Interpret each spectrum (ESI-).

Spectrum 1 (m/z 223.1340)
strong (>30%): 223.1340 [C13H19O3- (precursor)]
medium (5-30%): 195.1390 [C12H19O2- (CO lost)] 205.1234 [C13H17O2- (H2O lost)] 167.1077 [C10H15O2- (C3H4O lost)] 179.1444 [C12H19O- (CO2 lost)] 59.0137 [C2H3O2- (C11H16O lost)]
weak (<5%): 69.0345 [C4H5O- (C9H14O2 lost)] 179.1075 [C11H15O2- (C2H4O lost)] 208.0375 149.0972 [C10H13O- (C3H6O2 lost)] 177.1275 57.0345 97.0661 193.0138 71.0501
Identity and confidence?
Ion formula C13H19O3-; adduct and structure open. Class: Fatty Acyls. Estimated probability 1.00. Energy setting: 27.5.

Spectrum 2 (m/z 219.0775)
strong (>30%): 157.0771 [C10H9N2- (CH2O3 lost)] 219.0775 [C11H11N2O3- (precursor)] 132.0455 [C8H6NO- (C3H5NO2 lost)] 144.0454 [C9H6NO- (C2H5NO2 lost)] 86.0247 [C3H4NO2- (C8H7NO lost)]
medium (5-30%): 125.0244 [C6H5O3- (C5H6N2 lost)] 74.0247 [C2H4NO2- (C9H7NO lost)] 158.0610 [C10H8NO- (CH3NO2 lost)] 159.0300 131.0375 [C8H5NO-•] 187.0253 99.0452 [C5H7O2- (C6H4N2O lost)] 97.0294 [C5H5O2- (C6H6N2O lost)] 92.0505 [C6H6N- (C5H5NO3 lost)] 83.0139 [C4H3O2- (C7H8N2O lost)] 118.0510 201.0673 [C11H9N2O2- (H2O lost)] 72.0089 [C2H2NO2- (C9H9NO lost)]
Annotation?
Ion formula C11H11N2O3-; adduct and structure open. Class: Indoles and derivatives. Estimated probability 1.00. Energy setting: 27.5.

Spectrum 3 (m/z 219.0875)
strong (>30%): 83.0502 [C5H7O- (C4H8O5 lost)] 145.0507 [C6H9O4- (C3H6O2 lost)] 157.0771
medium (5-30%): 101.0608 [C5H9O2- (C4H6O4 lost)] 87.0451 [C4H7O2- (C5H8O4 lost)] 127.0400 [C6H7O3- (C3H8O3 lost)] 219.0864 [C9H15O6- (precursor)] 81.0346 [C5H5O- (C4H10O5 lost)] 59.0138 [C2H3O2- (C7H12O4 lost)]
weak (<5%): 72.0216 144.0453 131.0355 91.0400 132.0454 86.0246 116.0114 74.0248 201.0671
Which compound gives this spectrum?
Ion formula C9H15O6-; adduct and structure open. Estimated probability 1.00. Energy setting: 27.5.

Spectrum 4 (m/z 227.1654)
strong (>30%): 227.1653 [C13H23O3- (precursor)]
medium (5-30%): 199.1342 [C11H19O3- (C2H4 lost)] 209.1547 [C13H21O2- (H2O lost)] 209.1189 197.1547 [C12H21O2- (CH2O lost)]
weak (<5%): 183.1391 [C11H19O2- (C2H4O lost)] 58.0060 165.1289 [C11H17O- (C2H6O2 lost)] 181.1227 [C11H17O2- (C2H6O lost)] 155.1444 [C10H19O- (C3H4O2 lost)] 181.1596 [C12H21O- (CH2O2 lost)] 171.1400 [C10H19O2- (C3H4O lost)] 225.1508 169.1233 191.1087 208.9349 163.1125
Identity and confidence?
Ion formula C13H23O3-; adduct and structure open. Estimated probability 1.00. Energy setting: 27.5.

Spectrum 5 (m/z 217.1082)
strong (>30%): 217.1081 [C10H17O5- (precursor)] 171.1027 [C9H15O3- (CH2O2 lost)] 155.1078 [C9H15O2- (CH2O3 lost)]
medium (5-30%): 199.0978 [C10H15O4- (H2O lost)]
weak (<5%): 137.0971 [C9H13O- (CH4O4 lost)] 127.1131 59.0139 153.0917
What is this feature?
Ion formula C10H17O5-; adduct and structure open. Estimated probability 1.00. Energy setting: 27.5.

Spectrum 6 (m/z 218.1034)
strong (>30%): 88.0403 [C3H6NO2- (C6H10O3 lost)] 146.0823 [C6H12NO3- (C3H4O2 lost)] 218.1035 [C9H16NO5- (precursor)]
medium (5-30%): 71.0138 [C3H3O2- (C6H13NO3 lost)] 71.0501 [C4H7O- (C5H9NO4 lost)] 174.0773
weak (<5%): 188.1125 128.0719 75.0085 99.0451 [C5H7O2- (C4H9NO3 lost)] 129.0557 [C6H9O3- (C3H7NO2 lost)] 96.0089 116.0717 [C5H10NO2- (C4H6O3 lost)]
Which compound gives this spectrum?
Level 2: pantothenic acid | C9H17NO5 | [M-H]- | CC(C)(CO)C(O)C(=O)NCCC(=O)O. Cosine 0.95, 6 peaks. Energy setting: 27.5.

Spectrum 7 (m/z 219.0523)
strong (>30%): 177.0306 [C8H5N2O3- (CH2N2 lost)] 219.0525 [C9H7N4O3- (precursor)]
medium (5-30%): 83.0502 150.0196 [C7H4NO3- (C2H3N3 lost)] 145.0506 202.0260 111.0088 [C5H3O3- (C4H4N4 lost)] 101.0608
weak (<5%): 106.0298 [C6H4NO- (C3H3N3O2 lost)] 127.0400 143.0350 135.0199 125.0241 81.0345 157.0770 59.0136 187.0253 65.9984
What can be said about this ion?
Likely formula C9H8N4O3 ([M-H]-, ion C9H7N4O3-). Estimated probability 0.98. Energy setting: 27.5.

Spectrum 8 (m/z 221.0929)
strong (>30%): 73.0406 [C2H5N2O- (C9H8O2 lost)] 221.0932 [C11H13N2O3- (precursor)]
medium (5-30%): 164.0718 [C9H10NO2- (C2H3NO lost)] 147.0451 [C9H7O2- (C2H6N2O lost)] 59.0138 [C2H3O2- (C9H10N2O lost)] 91.0552 [C7H7- (C4H6N2O3 lost)]
weak (<5%): 124.0402 [C6H6NO2- (C5H7NO lost)] 177.1033 [C10H13N2O- (CO2 lost)] 101.0242 131.0711 72.9930 161.0456 145.0507 206.0214 87.0087 116.0507 203.0830 94.0298
Identity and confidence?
Ion formula C11H13N2O3-; adduct and structure open. Class: Carboxylic acids and derivatives. Estimated probability 1.00. Energy setting: 27.5.

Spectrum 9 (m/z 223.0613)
strong (>30%): 208.0378 [C10H8O5-•] 223.0613 [C11H11O5- (precursor)] 193.0143 [C9H5O5- (C2H6 lost)] 164.0479 [C9H8O3-•] 149.0244 [C8H5O3- (C3H6O2 lost)]
medium (5-30%): 163.0401 [C9H7O3- coumarate] 152.0115 [C7H4O4-•] 179.0717 [C10H11O3- (CO2 lost)] 137.0439 135.0451 [C8H7O2- (C3H4O3 lost)] 121.0293 [C7H5O2- (C4H6O3 lost)] 169.0507 [C8H9O4- (C3H2O lost)]
weak (<5%): 91.0553 93.0345 [C6H5O- (C5H6O4 lost)] 136.0402 165.0192 [C8H5O4- (C3H6O lost)] 161.0605 151.0397 [C8H7O3- (C3H4O2 lost)]
Best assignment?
Level 2: Sinapic acid | C11H12O5 | [M-H]- | c1c(C=CC(=O)O)cc(OC)c(O)c1OC. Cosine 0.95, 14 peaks. Energy setting: 27.5.

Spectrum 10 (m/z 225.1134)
strong (>30%): 225.1134 [C12H17O4- (precursor)] 207.1028 [C12H15O3- (H2O lost)]
medium (5-30%): 181.1235 [C11H17O2- (CO2 lost)] 109.0659 [C7H9O- (C5H8O3 lost)] 163.1127 [C11H15O- (CH2O3 lost)] 97.0295 [C5H5O2- (C7H12O2 lost)]
weak (<5%): 59.0137 [C2H3O2- (C10H14O2 lost)] 197.1191 137.0973 [C9H13O- (C3H4O3 lost)] 135.0815 [C9H11O- (C3H6O3 lost)] 110.0373 73.0294 [C3H5O2- (C9H12O2 lost)] 121.0662 83.0505 [C5H7O- (C7H10O3 lost)] 142.0273 99.0087 84.0214
Best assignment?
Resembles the [M-H]- spectrum of 5-(4-methyl-5-oxo-2H-furan-3-yl)pentanoic acid (CC1=C(CCCCC(=O)O)COC1=O, m/z 197.0819); the precursor differs by +C2H4. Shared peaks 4, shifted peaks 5. Ion C12H17O4-, neutral C12H18O4. The formula is firmer than the structure. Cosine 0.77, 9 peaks. Energy setting: 27.5.

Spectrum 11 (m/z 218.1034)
strong (>30%): 88.0404 [C3H6NO2- (C6H10O3 lost)] 146.0823 [C6H12NO3- (C3H4O2 lost)] 218.1033 [C9H16NO5- (precursor)]
medium (5-30%): 71.0138 [C3H3O2- (C6H13NO3 lost)] 71.0502 [C4H7O- (C5H9NO4 lost)]
weak (<5%): 99.0450 [C5H7O2- (C4H9NO3 lost)] 59.0139 [C2H3O2- acetate or sugar cross-ring ion] 116.0719 [C5H10NO2- (C4H6O3 lost)] 129.0555 [C6H9O3- (C3H7NO2 lost)]
Which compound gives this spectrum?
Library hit: pantothenic acid; C9H17NO5; [M-H]-; CC(C)(CO)C(O)C(=O)NCCC(=O)O. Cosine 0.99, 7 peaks. Energy setting: 27.5.

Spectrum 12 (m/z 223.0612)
strong (>30%): 91.0553 [C7H7- (C4H4O5 lost)] 163.0401 [C9H7O3- (C2H4O2 lost)] 223.0613 [C11H11O5- (precursor)] 161.0607 [C10H9O2- (CH2O3 lost)] 133.0659 [C9H9O- (C2H2O4 lost)]
medium (5-30%): 117.0710 [C9H9- (C2H2O5 lost)] 87.0088 [C3H3O3- (C8H8O2 lost)] 179.0712 [C10H11O3- (CO2 lost)]
weak (<5%): 205.0505 135.0454 59.0138
What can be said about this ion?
Ion formula C11H11O5-; adduct and structure open. Estimated probability 1.00. Energy setting: 27.5.

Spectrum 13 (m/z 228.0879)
strong (>30%): 88.0403 [C3H6NO2- (C7H8O3 lost)] 132.0302 [C4H6NO4- (C6H8O lost)]
medium (5-30%): 228.0881 [C10H14NO5- (precursor)] 115.0036 [C4H3O4- (C6H11NO lost)] 113.0608 [C6H9O2- (C4H5NO3 lost)] 114.0197 [C4H4NO3- (C6H10O2 lost)] 71.0138 [C3H3O2- (C7H11NO3 lost)] 112.0766 [C6H10NO- (C4H4O4 lost)]
weak (<5%): 184.0987 [C9H14NO3- (CO2 lost)] 96.9929 210.0782
Best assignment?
Likely formula C10H15NO5 ([M-H]-, ion C10H14NO5-). Class: Carboxylic acids and derivatives. Estimated probability 1.00. Energy setting: 27.5.
Possible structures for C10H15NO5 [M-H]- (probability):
- CCC=CCC(=O)NC(CC(=O)O)C(=O)O (in silico) 0.16
- CC(C)=CCC(=O)NC(CC(=O)O)C(=O)O (in silico) 0.04
- other 0.80

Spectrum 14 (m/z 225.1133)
strong (>30%): 225.1133 [C12H17O4- (precursor)] 207.1027 [C12H15O3- (H2O lost)] 181.1235 [C11H17O2- (CO2 lost)]
medium (5-30%): 163.1127 [C11H15O- (CH2O3 lost)] 97.0295 [C5H5O2- (C7H12O2 lost)]
weak (<5%): 197.1185 109.0660 [C7H9O- (C5H8O3 lost)] 110.0371 99.0085 125.0972 [C8H13O- (C4H4O3 lost)] 135.0817 [C9H11O- (C3H6O3 lost)] 142.0273
What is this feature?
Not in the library, but it fragments like 5-(4-methyl-5-oxo-2H-furan-3-yl)pentanoic acid (CC1=C(CCCCC(=O)O)COC1=O) offset by +28.0313 = +C2H4. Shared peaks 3, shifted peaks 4. Ion C12H17O4-, neutral C12H18O4. The formula is firmer than the structure. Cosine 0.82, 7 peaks. Energy setting: 27.5.

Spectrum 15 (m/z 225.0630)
strong (>30%): 67.0301 [C3H3N2- (C5H6N2O4 lost)] 151.0625 [C6H7N4O- (C2H2O3 lost)]
medium (5-30%): 82.0411 [C3H4N3- (C5H5NO4 lost)] 225.0630 [C8H9N4O4- (precursor)] 146.0459 110.0724 [C5H8N3- (C3HNO4 lost)]
weak (<5%): 189.0518 164.0703 99.0088 149.0472 110.0359 74.0247 71.0139 83.0444 114.0559 100.0123 117.0307
What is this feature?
Best ion formula, uncertain: C8H9N4O4-. Estimated probability 0.64. Energy setting: 27.5.

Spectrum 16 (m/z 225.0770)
strong (>30%): 180.0429 [C9H8O4-•] 195.0664 [C10H11O4- (CH2O lost)] 210.0535 [C10H10O5-•] 225.0770 [C11H13O5- (precursor)]
medium (5-30%): 165.0192 [C8H5O4- (C3H8O lost)] 195.0301 [C9H7O5- (C2H6 lost)]
weak (<5%): 74.0247 137.0246 66.0349
Annotation?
Likely formula C11H14O5 ([M-H]-, ion C11H13O5-). Estimated probability 1.00. Energy setting: 27.5.
Possible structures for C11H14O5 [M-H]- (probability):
- COc1cc(C(=O)CCO)cc(OC)c1O 0.16
- COc1cc(C(=O)CCO)cc(CO)c1O 0.03
- 3-hydroxy-1-(2-hydroxy-4,5-dimethoxyphenyl)propan-1-one, COc1cc(O)c(C(=O)CCO)cc1OC 0.03
- other 0.78

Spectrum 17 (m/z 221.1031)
strong (>30%): 59.0138 [C2H3O2- (C7H14O4 lost)] 101.0244 [C4H5O3- (C5H12O3 lost)] 71.0138 [C3H3O2- (C6H14O4 lost)] 85.0295 [C4H5O2- (C5H12O4 lost)] 73.0294 [C3H5O2- (C6H12O4 lost)]
medium (5-30%): 113.0244 [C5H5O3- (C4H12O3 lost)] 221.1028 [C9H17O6- (precursor)] 83.0139 [C4H3O2- (C5H14O4 lost)] 161.0458 [C6H9O5- (C3H8O lost)] 99.0088 [C4H3O3- (C5H14O3 lost)] 124.0403 57.0345 [C3H5O- (C6H12O5 lost)] 55.0188 [C3H3O- (C6H14O5 lost)] 89.0245 [C3H5O3- (C6H12O3 lost)] 87.0087 [C3H3O3- (C6H14O3 lost)] 159.0295 [C6H7O5- (C3H10O lost)]
weak (<5%): 95.0138 [C5H3O2- (C4H14O4 lost)] 72.9931
Annotation?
Ion formula C9H17O6-; adduct and structure open. Estimated probability 1.00. Energy setting: 27.5.

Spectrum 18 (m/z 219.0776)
strong (>30%): 157.0771 [C10H9N2- (CH2O3 lost)]
medium (5-30%): 219.0777 [C11H11N2O3- (precursor)]
weak (<5%): 201.0669 146.0490 175.0877 118.0511 131.0374 144.0456
What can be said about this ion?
Likely formula C11H12N2O3 ([M-H]-, ion C11H11N2O3-). Estimated probability 0.99. Energy setting: 27.5.
Possible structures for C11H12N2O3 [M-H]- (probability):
- O=C(O)C1CC2(O)c3ccccc3NC2N1 0.30
- Oxindolylalanine, NC(CC1C(=O)Nc2ccccc21)C(=O)O 0.20
- O=C(O)C1CC2c3ccccc3NOC2N1 0.06
- other 0.44

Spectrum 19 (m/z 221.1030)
strong (>30%): 59.0138 [C2H3O2- (C7H14O4 lost)] 101.0244 [C4H5O3- (C5H12O3 lost)] 71.0137 [C3H3O2- (C6H14O4 lost)] 85.0295 [C4H5O2- (C5H12O4 lost)] 73.0294 [C3H5O2- (C6H12O4 lost)] 221.1034 [C9H17O6- (precursor)]
medium (5-30%): 89.0244 [C3H5O3- (C6H12O3 lost)] 113.0244 [C5H5O3- (C4H12O3 lost)] 83.0137 [C4H3O2- (C5H14O4 lost)] 161.0453 [C6H9O5- (C3H8O lost)] 124.0402 99.0084 [C4H3O3- (C5H14O3 lost)] 72.9929 [C2HO3- (C7H16O3 lost)] 95.0137 [C5H3O2- (C4H14O4 lost)] 57.0345 [C3H5O- (C6H12O5 lost)]
weak (<5%): 55.0188 159.0296 87.0087
Best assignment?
Likely formula C9H18O6 ([M-H]-, ion C9H17O6-). Estimated probability 0.99. Energy setting: 27.5.
Possible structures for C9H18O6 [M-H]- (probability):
- 2-(hydroxymethyl)-6-propan-2-yloxyoxane-3,4,5-triol, CC(C)OC1OC(CO)C(O)C(O)C1O 0.24
- 2-(hydroxymethyl)-6-propoxyoxane-3,4,5-triol, CCCOC1OC(CO)C(O)C(O)C1O 0.10
- other 0.66

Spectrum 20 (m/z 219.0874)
strong (>30%): 129.0921 [C7H13O2- (C2H2O4 lost)] 219.0874 [C9H15O6- (precursor)] 143.0714 [C7H11O3- (C2H4O3 lost)] 157.0869 [C8H13O3- (CH2O3 lost)]
medium (5-30%): 72.9930 [C2HO3- (C7H14O3 lost)] 113.0971 [C7H13O- (C2H2O5 lost)]
weak (<5%): 127.0763 [C7H11O2- (C2H4O4 lost)] 139.0762 173.0819 95.0867 99.0816
What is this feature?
Likely formula C9H16O6 ([M-H]-, ion C9H15O6-). Estimated probability 1.00. Energy setting: 27.5.

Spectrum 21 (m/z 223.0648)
strong (>30%): 223.0646 [C8H15O5S- (precursor)] 96.9600 [HO4S- (C8H14O lost)]
weak (<5%): 119.0503 [C8H7O- (H8O4S lost)] 163.0404 91.0554 [C7H7- (CH8O5S lost)] 59.0138 85.0294 193.0142 208.0381 181.0511 79.9575 111.0086 135.0452 149.0243
Annotation?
Likely formula C8H16O5S ([M-H]-, ion C8H15O5S-). Estimated probability 0.98. Energy setting: 27.5.

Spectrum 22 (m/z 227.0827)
strong (>30%): 98.0247 [C4H4NO2- (C9H7N lost)] 227.0826 [C13H11N2O2- (precursor)]
medium (5-30%): 113.0608 97.0169 116.0505 [C8H6N- (C5H5NO2 lost)] 68.0140 [C3H2NO- (C10H9NO lost)]
weak (<5%): 165.1286 58.0059 209.1180 68.9981 183.1393 96.0091 127.0765 70.0297
Annotation?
Likely formula C13H12N2O2 ([M-H]-, ion C13H11N2O2-). Estimated probability 0.99. Energy setting: 27.5.
Possible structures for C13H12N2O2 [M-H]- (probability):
- 5-(1H-indol-3-ylmethyl)pyrrolidine-2,4-dione, O=C1CC(=O)C(Cc2c[nH]c3ccccc23)N1 0.36
- other 0.64

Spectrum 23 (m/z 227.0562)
strong (>30%): 227.0563 [C10H11O6- (precursor)] 83.0138 [C4H3O2- (C6H8O4 lost)] 153.0194 [C7H5O4- (C3H6O2 lost)]
medium (5-30%): 195.0300 [C9H7O5- (CH4O lost)] 151.0401 [C8H7O3- (C2H4O3 lost)] 183.1387 113.0356
weak (<5%): 140.0717 99.0450 [C5H7O2- (C5H4O4 lost)] 183.1140 119.0138 139.0762 [C8H11O2- (C2O4 lost)] 68.9982 [C3HO2- (C7H10O4 lost)] 167.0349 [C8H7O4- (C2H4O2 lost)] 123.0088 73.0293 [C3H5O2- (C7H6O4 lost)] 109.0294 [C6H5O2- (C4H6O4 lost)] 156.1031
Which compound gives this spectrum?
Ion formula C10H11O6-; adduct and structure open. Estimated probability 1.00. Energy setting: 27.5.

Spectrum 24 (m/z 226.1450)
strong (>30%): 226.1451 [C12H20NO3- (precursor)] 182.1551 [C11H20NO- (CO2 lost)] 58.0298 [C2H4NO- (C10H16O2 lost)]
medium (5-30%): 165.1284 [C11H17O- (CH3NO2 lost)]
weak (<5%): 209.1197 163.1130 57.0343
What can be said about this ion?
Likely formula C12H21NO3 ([M-H]-, ion C12H20NO3-). Estimated probability 0.99. Energy setting: 27.5.
Possible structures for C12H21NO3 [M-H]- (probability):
- 2-acetamidodec-9-enoic acid, C=CCCCCCCC(NC(C)=O)C(=O)O 0.06
- other 0.94

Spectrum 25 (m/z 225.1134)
strong (>30%): 225.1133 [C12H17O4- (precursor)] 207.1028 [C12H15O3- (H2O lost)]
medium (5-30%): 181.1234 [C11H17O2- (CO2 lost)] 163.1131 [C11H15O- (CH2O3 lost)] 97.0294 [C5H5O2- (C7H12O2 lost)]
weak (<5%): 110.0373 99.0087 125.0973 142.0272 208.9753 119.0367
Annotation?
Ion formula C12H17O4-; adduct and structure open. Estimated probability 1.00. Energy setting: 27.5.

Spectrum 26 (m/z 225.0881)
strong (>30%): 74.0247 [C2H4NO2- (C8H9NO2 lost)] 168.0666 [C8H10NO3- (C2H3NO lost)] 66.0349 [C4H4N- (C6H9NO4 lost)] 150.0561 [C8H8NO2- (C2H5NO2 lost)]
medium (5-30%): 124.0767 [C7H10NO- (C3H3NO3 lost)] 57.9934 [CNO2- (C9H13NO2 lost)] 59.9854
weak (<5%): 93.0345 [C6H5O- (C4H8N2O3 lost)] 58.0298 225.0907 [C10H13N2O4- (precursor)] 137.0605 125.0969 137.0248 96.9601 137.0967 181.0869 123.0565 181.1245
What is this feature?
Ion formula C10H13N2O4-; adduct and structure open. Estimated probability 0.99. Energy setting: 27.5.

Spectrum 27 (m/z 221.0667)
strong (>30%): 59.0138 [C2H3O2- (C6H10O5 lost)] 73.0294 [C3H5O2- (C5H8O5 lost)] 71.0138 [C3H3O2- (C5H10O5 lost)] 101.0244 [C4H5O3- (C4H8O4 lost)]
medium (5-30%): 113.0244 [C5H5O3- (C3H8O4 lost)] 83.0138 [C4H3O2- (C4H10O5 lost)] 89.0245 [C3H5O3- (C5H8O4 lost)] 85.0295 [C4H5O2- (C4H8O5 lost)]
weak (<5%): 131.0350 95.0137 124.0406 69.0346 97.0298
What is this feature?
Likely formula C8H14O7 ([M-H]-, ion C8H13O7-). Estimated probability 0.97. Energy setting: 27.5.
Possible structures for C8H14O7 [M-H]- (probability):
- CC(=O)OC(C(=O)CO)C(O)C(O)CO (in silico) 0.11
- [(3S,4R,5R)-3,4,5,6-tetrahydroxy-2-oxohexyl] acetate, CC(=O)OCC(=O)C(O)C(O)C(O)CO 0.03
- other 0.86

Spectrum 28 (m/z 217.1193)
strong (>30%): 187.1088 [C8H15N2O3- (CH2O lost)] 217.1196 [C9H17N2O4- (precursor)] 143.1189 [C7H15N2O- (C2H2O3 lost)] 155.1191 [C8H15N2O- (CH2O3 lost)]
medium (5-30%): 74.0247 [C2H4NO2- (C7H13NO2 lost)] 130.0874 [C6H12NO2- (C3H5NO2 lost)] 160.0614 [C6H10NO4- (C3H7N lost)] 169.0979 [C8H13N2O2- (CH4O2 lost)] 173.0935 [C7H13N2O3- (C2H4O lost)] 116.0716 [C5H10NO2- (C4H7NO2 lost)] 141.1037 [C7H13N2O- (C2H4O3 lost)]
weak (<5%): 58.0297 126.0923 118.0507 129.1031 104.0351 59.0139 139.0874
Identity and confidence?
Likely formula C9H18N2O4 ([M-H]-, ion C9H17N2O4-). Estimated probability 1.00. Energy setting: 27.5.
Possible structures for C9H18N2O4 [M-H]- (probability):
- Leu-Ser, CC(C)CC(N)C(=O)NC(CO)C(=O)O 0.16
- isoleucylserine, CCC(C)C(N)C(=O)NC(CO)C(=O)O 0.11
- other 0.73

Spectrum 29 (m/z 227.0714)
strong (>30%): 227.0715 [C14H11O3- (precursor)]
medium (5-30%): 185.0608 [C12H9O2- (C2H2O lost)] 209.1183 143.0502 [C10H7O- (C4H4O2 lost)] 183.1392 183.0816 [C13H11O- (CO2 lost)]
weak (<5%): 159.0813 165.1280 182.0739 [C13H10O-•] 157.0656 [C11H9O- (C3H2O2 lost)] 181.0659 [C13H9O- (CH2O2 lost)] 83.0502 141.0710 [C11H9- (C3H2O3 lost)] 119.0500 163.1129 183.1023 59.0139
Best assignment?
Ion formula C14H11O3-; adduct and structure open. Class: Stilbenes. Estimated probability 1.00. Energy setting: 27.5.

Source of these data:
Source given for the study: Astragalus membranaceus
Instrument: Q Exactive
Study: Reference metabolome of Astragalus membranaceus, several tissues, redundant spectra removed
